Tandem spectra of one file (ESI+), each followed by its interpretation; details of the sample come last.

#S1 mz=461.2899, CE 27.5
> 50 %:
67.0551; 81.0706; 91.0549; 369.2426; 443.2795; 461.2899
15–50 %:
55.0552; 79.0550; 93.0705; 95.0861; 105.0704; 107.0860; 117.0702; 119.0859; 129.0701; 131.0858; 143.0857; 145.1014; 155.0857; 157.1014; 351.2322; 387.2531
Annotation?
The ion is C27H41O6+. Estimated probability 0.99.

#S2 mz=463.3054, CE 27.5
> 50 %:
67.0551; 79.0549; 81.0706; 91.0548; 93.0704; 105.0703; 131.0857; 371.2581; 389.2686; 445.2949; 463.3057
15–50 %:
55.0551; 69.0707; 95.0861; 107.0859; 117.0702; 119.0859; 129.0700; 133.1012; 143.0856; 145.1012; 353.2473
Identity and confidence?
The ion is C27H43O6+. Estimated probability 0.93.

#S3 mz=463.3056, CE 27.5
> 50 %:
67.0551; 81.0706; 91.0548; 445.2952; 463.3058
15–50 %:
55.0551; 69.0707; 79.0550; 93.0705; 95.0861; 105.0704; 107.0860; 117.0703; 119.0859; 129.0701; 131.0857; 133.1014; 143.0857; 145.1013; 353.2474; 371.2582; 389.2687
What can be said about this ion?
The ion is C27H43O6+. Estimated probability 0.93.

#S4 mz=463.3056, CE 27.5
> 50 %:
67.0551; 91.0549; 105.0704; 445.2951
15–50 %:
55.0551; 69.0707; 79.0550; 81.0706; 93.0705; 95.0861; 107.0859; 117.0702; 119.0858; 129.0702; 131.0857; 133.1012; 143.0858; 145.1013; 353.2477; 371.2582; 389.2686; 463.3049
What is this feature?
The ion is C27H43O6+. Estimated probability 0.93.

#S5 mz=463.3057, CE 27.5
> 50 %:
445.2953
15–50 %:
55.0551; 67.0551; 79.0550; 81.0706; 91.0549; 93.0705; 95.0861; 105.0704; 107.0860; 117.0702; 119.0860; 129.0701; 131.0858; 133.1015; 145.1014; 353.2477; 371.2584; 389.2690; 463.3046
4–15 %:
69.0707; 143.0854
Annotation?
The ion is C27H43O6+. Estimated probability 0.93.

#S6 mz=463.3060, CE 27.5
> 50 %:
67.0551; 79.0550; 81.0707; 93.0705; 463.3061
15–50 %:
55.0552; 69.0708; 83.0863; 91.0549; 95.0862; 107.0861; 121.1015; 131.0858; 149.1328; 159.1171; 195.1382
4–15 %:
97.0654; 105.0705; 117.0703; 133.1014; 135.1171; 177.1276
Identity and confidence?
The ion is C27H43O6+. Estimated probability 0.95.

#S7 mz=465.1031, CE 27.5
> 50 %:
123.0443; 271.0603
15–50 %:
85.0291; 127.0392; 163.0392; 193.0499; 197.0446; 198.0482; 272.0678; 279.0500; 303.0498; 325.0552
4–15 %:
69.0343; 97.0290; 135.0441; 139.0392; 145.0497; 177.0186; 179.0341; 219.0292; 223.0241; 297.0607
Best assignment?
The ion is C21H21O12+. Estimated probability 1.00.

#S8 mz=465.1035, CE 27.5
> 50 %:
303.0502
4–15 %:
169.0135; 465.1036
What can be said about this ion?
The ion is C21H21O12+. Class: Flavonoids. Estimated probability 1.00.

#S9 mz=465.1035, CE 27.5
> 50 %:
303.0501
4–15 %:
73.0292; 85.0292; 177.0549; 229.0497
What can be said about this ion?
Neutral formula C21H20O12 ([M+H]+); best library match Hyperoside, SMILES O=c1c(OC2OC(CO)C(O)C(O)C2O)c(-c2ccc(O)c(O)c2)oc2cc(O)cc(O)c12. The isomer Quercimeritrin (O=c1c(O)c(-c2ccc(O)c(O)c2)oc2cc(OC3OC(CO)C(O)C(O)C3O)cc(O)c12) fits about as well.

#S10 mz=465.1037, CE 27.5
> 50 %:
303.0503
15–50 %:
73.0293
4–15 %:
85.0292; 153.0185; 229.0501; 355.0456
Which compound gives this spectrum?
C21H20O12, [M+H]+: Hyperoside or an isomer (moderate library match). O=c1c(OC2OC(CO)C(O)C(O)C2O)c(-c2ccc(O)c(O)c2)oc2cc(O)cc(O)c12 Could also be Spiraeoside (O=c1c(O)c(-c2ccc(OC3OC(CO)C(O)C(O)C3O)c(O)c2)oc2cc(O)cc(O)c12).

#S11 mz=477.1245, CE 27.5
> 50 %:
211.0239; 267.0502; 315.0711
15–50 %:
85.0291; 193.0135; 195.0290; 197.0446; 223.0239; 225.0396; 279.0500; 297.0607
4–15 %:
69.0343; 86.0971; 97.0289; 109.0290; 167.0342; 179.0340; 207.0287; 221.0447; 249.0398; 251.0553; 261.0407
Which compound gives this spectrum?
Ion formula probably C19H25O14+. Estimated probability 0.83.

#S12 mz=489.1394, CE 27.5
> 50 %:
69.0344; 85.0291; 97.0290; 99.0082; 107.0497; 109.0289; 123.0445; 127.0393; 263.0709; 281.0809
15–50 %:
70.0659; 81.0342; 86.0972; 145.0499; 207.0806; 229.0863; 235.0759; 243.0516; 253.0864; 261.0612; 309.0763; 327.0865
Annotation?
The ion is best explained as C24H25O11+.

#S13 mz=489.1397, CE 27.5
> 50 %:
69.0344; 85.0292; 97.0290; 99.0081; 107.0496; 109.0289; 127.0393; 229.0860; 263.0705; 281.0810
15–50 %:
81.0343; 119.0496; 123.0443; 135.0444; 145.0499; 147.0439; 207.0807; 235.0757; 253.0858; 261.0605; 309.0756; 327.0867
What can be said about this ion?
Likely formula C24H24O11 ([M+H]+, ion C24H25O11+). Estimated probability 0.85.

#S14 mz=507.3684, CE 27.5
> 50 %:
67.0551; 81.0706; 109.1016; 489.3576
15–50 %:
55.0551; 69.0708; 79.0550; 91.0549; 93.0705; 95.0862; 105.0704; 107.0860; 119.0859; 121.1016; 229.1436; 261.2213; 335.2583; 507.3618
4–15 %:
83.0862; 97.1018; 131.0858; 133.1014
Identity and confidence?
The ion is C30H51O6+. Estimated probability 0.99.

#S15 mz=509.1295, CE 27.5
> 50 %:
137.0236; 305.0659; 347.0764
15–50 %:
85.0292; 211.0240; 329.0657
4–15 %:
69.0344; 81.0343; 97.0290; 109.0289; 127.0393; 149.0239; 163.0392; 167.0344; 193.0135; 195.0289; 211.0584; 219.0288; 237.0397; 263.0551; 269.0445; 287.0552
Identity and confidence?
Likely formula C23H24O13 ([M+H]+, ion C23H25O13+). Estimated probability 0.98.

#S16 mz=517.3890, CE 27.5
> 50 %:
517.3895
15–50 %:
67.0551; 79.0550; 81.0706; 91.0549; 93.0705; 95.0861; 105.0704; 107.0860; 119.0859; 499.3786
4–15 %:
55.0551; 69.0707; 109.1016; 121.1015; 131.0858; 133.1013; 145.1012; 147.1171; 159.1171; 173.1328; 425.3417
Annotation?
The ion is C32H53O5+. Estimated probability 0.98.

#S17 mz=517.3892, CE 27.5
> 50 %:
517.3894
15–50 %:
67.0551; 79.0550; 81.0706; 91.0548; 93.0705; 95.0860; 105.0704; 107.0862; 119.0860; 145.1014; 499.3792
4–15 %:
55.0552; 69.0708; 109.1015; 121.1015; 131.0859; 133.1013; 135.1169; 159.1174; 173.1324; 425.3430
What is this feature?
The ion is C32H53O5+. Estimated probability 0.98.

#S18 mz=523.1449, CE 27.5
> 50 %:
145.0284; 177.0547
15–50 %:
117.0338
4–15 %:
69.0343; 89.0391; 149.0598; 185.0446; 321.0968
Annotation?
Likely formula C24H26O13 ([M+H]+, ion C24H27O13+). Estimated probability 0.99.

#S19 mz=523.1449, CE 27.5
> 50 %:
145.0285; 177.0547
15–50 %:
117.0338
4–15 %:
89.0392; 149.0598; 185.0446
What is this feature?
The ion is C24H27O13+. Estimated probability 1.00.

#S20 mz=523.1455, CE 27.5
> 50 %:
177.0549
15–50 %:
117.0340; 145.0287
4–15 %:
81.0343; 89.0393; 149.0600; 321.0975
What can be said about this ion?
Likely formula C24H26O13 ([M+H]+, ion C24H27O13+). Estimated probability 0.99.

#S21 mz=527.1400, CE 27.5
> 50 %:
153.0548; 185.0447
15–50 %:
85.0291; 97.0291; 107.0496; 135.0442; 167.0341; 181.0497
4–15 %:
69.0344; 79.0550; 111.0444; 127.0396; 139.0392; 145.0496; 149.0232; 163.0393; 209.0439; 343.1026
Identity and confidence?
The ion is C23H27O14+. Estimated probability 0.99.

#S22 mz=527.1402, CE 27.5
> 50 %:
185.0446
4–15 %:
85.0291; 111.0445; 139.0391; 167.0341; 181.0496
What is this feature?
Ion formula probably C23H27O14+. Estimated probability 0.58.

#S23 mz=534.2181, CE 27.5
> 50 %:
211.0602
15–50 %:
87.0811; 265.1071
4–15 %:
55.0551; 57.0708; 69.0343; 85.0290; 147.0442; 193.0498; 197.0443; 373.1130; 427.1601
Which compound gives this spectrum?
Likely formula C23H32O13 ([M+NH4]+, ion C23H36NO13+). Estimated probability 0.94.

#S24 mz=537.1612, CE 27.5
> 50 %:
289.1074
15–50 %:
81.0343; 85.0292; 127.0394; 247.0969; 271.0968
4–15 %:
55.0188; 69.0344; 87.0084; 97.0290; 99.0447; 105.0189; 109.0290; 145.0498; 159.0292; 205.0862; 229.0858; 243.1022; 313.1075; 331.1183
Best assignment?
Likely formula C25H28O13 ([M+H]+, ion C25H29O13+). Estimated probability 0.99.

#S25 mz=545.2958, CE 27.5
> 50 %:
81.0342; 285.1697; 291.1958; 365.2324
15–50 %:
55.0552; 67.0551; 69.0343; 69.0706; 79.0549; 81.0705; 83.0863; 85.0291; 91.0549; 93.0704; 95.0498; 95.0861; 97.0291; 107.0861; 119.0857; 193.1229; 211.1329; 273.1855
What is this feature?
The ion is C27H45O11+. Estimated probability 0.96.

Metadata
Study organism: Pleuropterus multiflorus
Instrument: Q Exactive
Title: Reference metabolome of Pleuropterus multiflorus, several tissues, redundant spectra removed
